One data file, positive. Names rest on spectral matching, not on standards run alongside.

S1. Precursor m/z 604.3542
- 89.0598, 1000 "C4H9O2+"
- 133.0863, 530 "C6H13O3+"
- 87.0442, 383 "C4H7O2+"
- 99.0442, 312 "C5H7O2+"
- 111.0443, 170 "C6H7O2+"
- 155.0704, 155 "C8H11O3+"
- 69.0338, 138 "C4H5O+"
- 177.1124, 90 "C8H17O4+"
- 83.0493, 77 "C5H7O+"
- 125.0600, 75 "C7H9O2+"
- 131.0706, 63 "C6H11O3+"
- 173.0812, 54 "C8H13O4+"
- 73.0287, 53 "C3H5O2+"
- 90.0632, 42
- 95.0492, 40
- 129.0549, 39
- 195.1232, 38
- 134.0895, 36
- 137.0601, 33
- 199.0971, 32
- 175.0969, 28
- 81.0337, 27
Assignment: C26H54NO14+; most likely C26H50O14 as [M+NH4]+. No structure assigned. Estimated probability 0.96. RT 164 s.

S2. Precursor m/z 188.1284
- 86.0966, 1000 "C5H12N+"
- 142.1230, 277 "C8H16NO+ (CH2O2 lost)"
- 132.1022, 224 "C6H14NO2+ (C3H4O lost)"
- 111.0806, 86 "C7H11O+ (C2H7NO2 lost)"
- 125.0964, 76 "C8H13O+ (CH5NO2 lost)"
- 57.0340, 64 "C3H5O+"
- 170.1177, 61 "C9H16NO2+ (H2O lost)"
- 71.0494, 60 "C4H7O+"
- 87.0999, 56
- 69.0702, 47 "C5H9+"
- 138.0917, 47 "C8H12NO+ (CH6O2 lost)"
- 107.0857, 41 "C8H11+ (CH7NO3 lost)"
- 153.0912, 41 "C9H13O2+ (H2O + NH3 lost)"
- 72.0811, 36
- 90.0551, 29
- 83.0857, 26
- 123.0806, 26
- 81.0700, 26
- 118.0865, 24
- 109.1014, 22
- 99.0806, 21
- 109.0650, 21
Assignment: C9H18NO3+; most likely C9H17NO3 as [M+H]+. No structure assigned. Class: Carboxylic acids and derivatives. Estimated probability 0.93. RT 164 s.
Ranked candidates for C9H17NO3 [M+H]+: 4-methyl-2-(propanoylamino)pentanoic acid, CCC(=O)NC(CC(C)C)C(=O)O (0.20); something else (0.80)

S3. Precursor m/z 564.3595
- 89.0598, 1000 "C4H9O2+ (*CCOCCO)"
- 133.0863, 540 "C6H13O3+ (*CCOCCOCCO)"
- 177.1124, 112 "C8H17O4+ (*CCOCCOCCOCCO)"
- 87.0442, 107 "C4H7O2+"
- 90.0631, 39
- 131.0706, 34 "C6H11O3+"
- 134.0895, 32
- 221.1384, 19 "C10H21O5+ (*CCOCCOCCOCCOCCO)"
- 73.0651, 16 "C4H9O+"
- 175.0968, 15 "C8H15O4+"
Assignment: Putatively dodecaethylene glycol (C24H50O13, [M+NH4]+): OCCOCCOCCOCCOCCOCCOCCOCCOCCOCCOCCOCCO. Belongs to Organooxygen compounds. RT 165 s.

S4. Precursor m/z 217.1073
- 155.0705, 1000 "C8H11O3+ (C2H6O2 lost)"
- 173.0812, 886 "C8H13O4+ (C2H4O lost)"
- 111.0443, 688 "C6H7O2+"
- 217.1073, 633 "precursor"
- 183.1020, 377
- 83.0493, 198 "C5H7O+"
- 129.0549, 190 "C6H9O3+ (C4H8O2 lost)"
- 101.0599, 183 "C5H9O2+"
- 137.0964, 167 "C9H13O+ (CH4O4 lost)"
- 199.0970, 163 "C10H15O4+ (H2O lost)"
- 201.1124, 146
- 55.0547, 145 "C4H7+"
- 155.1068, 131 "C9H15O2+ (CH2O3 lost)"
- 165.0913, 123
- 89.0597, 111 "C4H9O2+"
- 113.0598, 110 "C6H9O2+"
- 174.0844, 105
- 95.0856, 102 "C7H11+"
- 99.0442, 101 "C5H7O2+"
- 123.0807, 99 "C8H11O+ (C2H6O4 lost)"
- 200.1286, 90
- 156.0739, 87
Assignment: Tentative composition C10H17O5+. Estimated probability 0.89. RT 166 s.

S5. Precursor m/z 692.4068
- 89.0598, 1000 "C4H9O2+"
- 133.0862, 615 "C6H13O3+"
- 99.0441, 284 "C5H7O2+"
- 87.0442, 255 "C4H7O2+"
- 155.0704, 133 "C8H11O3+"
- 177.1124, 108 "C8H17O4+"
- 111.0443, 95 "C6H7O2+"
- 173.0809, 78 "C8H13O4+"
- 95.0491, 71 "C6H7O+"
- 69.0338, 63 "C4H5O+"
- 73.0287, 63 "C3H5O2+"
- 83.0492, 63 "C5H7O+"
- 90.0631, 62
- 131.0707, 54 "C6H11O3+"
- 129.0549, 48 "C6H9O3+"
- 125.0600, 41 "C7H9O2+"
- 134.0896, 38
- 120.0812, 36
- 217.1074, 34
- 73.0651, 32
- 107.0704, 29
- 127.0756, 29
Assignment: C30H62NO16+; most likely C30H58O16 as [M+NH4]+. No structure assigned. Estimated probability 0.95. RT 167 s.

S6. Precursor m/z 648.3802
- 89.0598, 1000 "C4H9O2+"
- 133.0862, 526 "C6H13O3+"
- 87.0442, 373 "C4H7O2+"
- 99.0441, 301 "C5H7O2+"
- 111.0442, 158 "C6H7O2+"
- 155.0705, 139 "C8H11O3+"
- 69.0339, 133 "C4H5O+"
- 83.0493, 83 "C5H7O+"
- 177.1124, 77 "C8H17O4+"
- 125.0600, 74 "C7H9O2+"
- 73.0287, 51 "C3H5O2+"
- 131.0706, 51 "C6H11O3+"
- 173.0811, 44 "C8H13O4+"
- 90.0631, 38
- 129.0548, 37
- 95.0492, 37
- 137.0601, 36
- 134.0895, 33
- 73.0651, 32
- 199.0969, 25
- 117.0912, 24
- 243.1227, 22
Assignment: C28H58NO15+; most likely C28H54O15 as [M+NH4]+. No structure assigned. Estimated probability 0.96. RT 168 s.
Ranked candidates for C28H54O15 [M+NH4]+: OCCOCCOCCOCCOCCOCCOC1COC2C(OCCOCCOCCOCCOCCO)COC12 (in silico) (0.14); something else (0.86)

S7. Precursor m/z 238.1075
- 178.0866, 1000 "C10H12NO2+ (C2H4O2 lost)"
- 122.0603, 438 "C7H8NO+"
- 196.0974, 433 "C10H14NO3+ (C2H2O lost)"
- 164.0707, 206 "C9H10NO2+ (C3H6O2 lost)"
- 150.0916, 180 "C9H12NO+ (C3H4O3 lost)"
- 220.0970, 129 "C12H14NO3+ (H2O lost)"
- 192.1023, 113 "C11H14NO2+ (CH2O2 lost)"
- 179.0899, 110
- 197.1008, 47
- 238.1074, 46 "precursor"
- 153.0912, 34
- 202.0866, 32
- 123.0636, 30
- 182.0816, 25
- 165.0742, 21
- 151.0949, 18
- 221.1005, 16
- 160.0757, 16
- 179.1068, 16
- 133.0652, 15
- 193.1058, 15
- 116.0709, 13
Assignment: Composition C12H16NO4+; not identified further. Estimated probability 1.00. RT 168 s.

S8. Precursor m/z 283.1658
- 178.0866, 1000 "C10H12NO2+"
- 115.0756, 721 "C6H11O2+"
- 238.1077, 593 "C12H16NO4+ (C2H7N lost)"
- 70.0655, 533 "C4H8N+"
- 219.1382, 519
- 175.1120, 518 "C12H15O+"
- 220.0972, 479 "C12H14NO3+ (C2H9NO lost)"
- 123.0807, 474 "C8H11O+"
- 265.1433, 443
- 225.1123, 395 "C12H17O4+ (C2H6N2 lost)"
- 123.0418, 381
- 99.0442, 380 "C5H7O2+"
- 179.1070, 338 "C11H15O2+"
- 112.0871, 312
- 237.1487, 268
- 196.0972, 257 "C10H14NO3+ (C4H9NO lost)"
- 135.0808, 256 "C9H11O+"
- 157.1013, 235 "C12H13+"
- 109.0651, 212 "C7H9O+"
- 164.0708, 205 "C9H10NO2+"
- 73.0651, 187 "C4H9O+"
- 239.1107, 185
Assignment: Composition C14H23N2O4+; not identified further. Another ion of the same compound would help confirm this. Estimated probability 0.91. RT 168 s.

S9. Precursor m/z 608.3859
- 89.0598, 1000 "C4H9O2+"
- 133.0862, 540 "C6H13O3+"
- 87.0442, 125 "C4H7O2+"
- 177.1124, 112 "C8H17O4+"
- 90.0631, 38
- 131.0706, 37
- 134.0896, 36
- 73.0651, 20 "C4H9O+"
- 175.0968, 18
- 221.1385, 17 "C10H21O5+"
- 117.0912, 12 "C6H13O2+"
Assignment: Formula C26H54O14, ion [M+NH4]+. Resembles HO-PEG13-OH (O(CCOCCOCCOCCOCCO)CCOCCOCCOCCOCCOCCOCCOCCO) but not peak for peak; possibly an isomer. RT 168 s.

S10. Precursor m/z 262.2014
- 227.1643, 1000 "C13H23O3+ (H2O + NH3 lost)"
- 109.1014, 960 "C8H13+"
- 127.1120, 859 "C8H15O+"
- 209.1540, 681 "C13H21O2+ (2 H2O + NH3 lost)"
- 151.1120, 355 "C10H15O+"
- 191.1434, 224 "C13H19O+ (H9NO3 lost)"
- 123.0807, 214 "C8H11O+"
- 228.1677, 160
- 71.0494, 119 "C4H7O+"
- 169.1225, 118 "C10H17O2+ (C3H11NO2 lost)"
- 210.1573, 115
- 99.0805, 106 "C6H11O+"
- 99.0442, 101 "C5H7O2+"
- 173.1328, 100 "C13H17+ (H11NO4 lost)"
- 133.1015, 94 "C10H13+"
- 149.1327, 94 "C11H17+"
- 127.0756, 93 "C7H11O2+"
- 85.0649, 86 "C5H9O+"
- 121.1014, 76 "C9H13+"
- 167.1432, 72 "C11H19O+ (C2H9NO3 lost)"
- 128.1153, 69
- 110.1047, 68
Assignment: C13H28NO4+; most likely C13H24O4 as [M+NH4]+. No structure assigned. Estimated probability 0.99. RT 170 s.
Ranked candidates for C13H24O4 [M+NH4]+: CC(=O)CCC(O)C1(C)CCC(C(C)(C)O)O1 (0.11); something else (0.89)

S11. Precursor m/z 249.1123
- 249.1123, 1000 "precursor"
- 159.0806, 200 "C11H11O+ (C3H6O3 lost)"
- 187.0758, 158 "C12H11O2+ (C2H6O2 lost)"
- 131.0858, 125 "C10H11+"
- 157.0497, 118 "C7H9O4+ (C7H8 lost)"
- 204.0786, 92 "C12H12O3+•"
- 161.0962, 79 "C11H13O+ (C3H4O3 lost)"
- 189.0915, 78 "C12H13O2+ (C2H4O2 lost)"
- 59.0496, 74 "C3H7O+"
- 129.0701, 72 "C10H9+"
- 231.1381, 65
- 231.1021, 65 "C14H15O3+ (H2O lost)"
- 189.1278, 55
- 157.0649, 47 "C11H9O+ (C3H8O3 lost)"
- 139.0029, 43
- 171.0808, 42 "C12H11O+ (C2H6O3 lost)"
- 145.1015, 41 "C11H13+"
- 204.1022, 38
- 143.0858, 37 "C11H11+"
- 203.1434, 36
- 221.1174, 35 "C13H17O3+ (CO lost)"
- 163.1119, 35 "C11H15O+ (C3H2O3 lost)"
Assignment: Composition C14H17O4+; not identified further. Estimated probability 1.00. RT 171 s.

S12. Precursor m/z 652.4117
- 89.0598, 1000 "C4H9O2+"
- 133.0863, 539 "C6H13O3+"
- 87.0442, 150 "C4H7O2+"
- 177.1125, 94 "C8H17O4+"
- 90.0632, 46
- 131.0706, 40 "C6H11O3+"
- 134.0896, 29
- 73.0651, 22 "C4H9O+"
- 175.0968, 22 "C8H15O4+"
- 117.0912, 19 "C6H13O2+"
- 221.1386, 13 "C10H21O5+"
Assignment: Tentative: HO-PEG14-OH (C28H58O15, [M+NH4]+), C(COCCOCCOCCOCCOCCOCCOCCOCCOCCOCCOCCO)OCCOCCO, or a close isomer. RT 172 s.

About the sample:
Source: Homo sapiens
Acquired on: Q Exactive
Study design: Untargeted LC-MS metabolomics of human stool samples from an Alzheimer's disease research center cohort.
Material: stool
Data set: U19 Stanford ADRC Samples
Keywords: metabolomics, stool samples
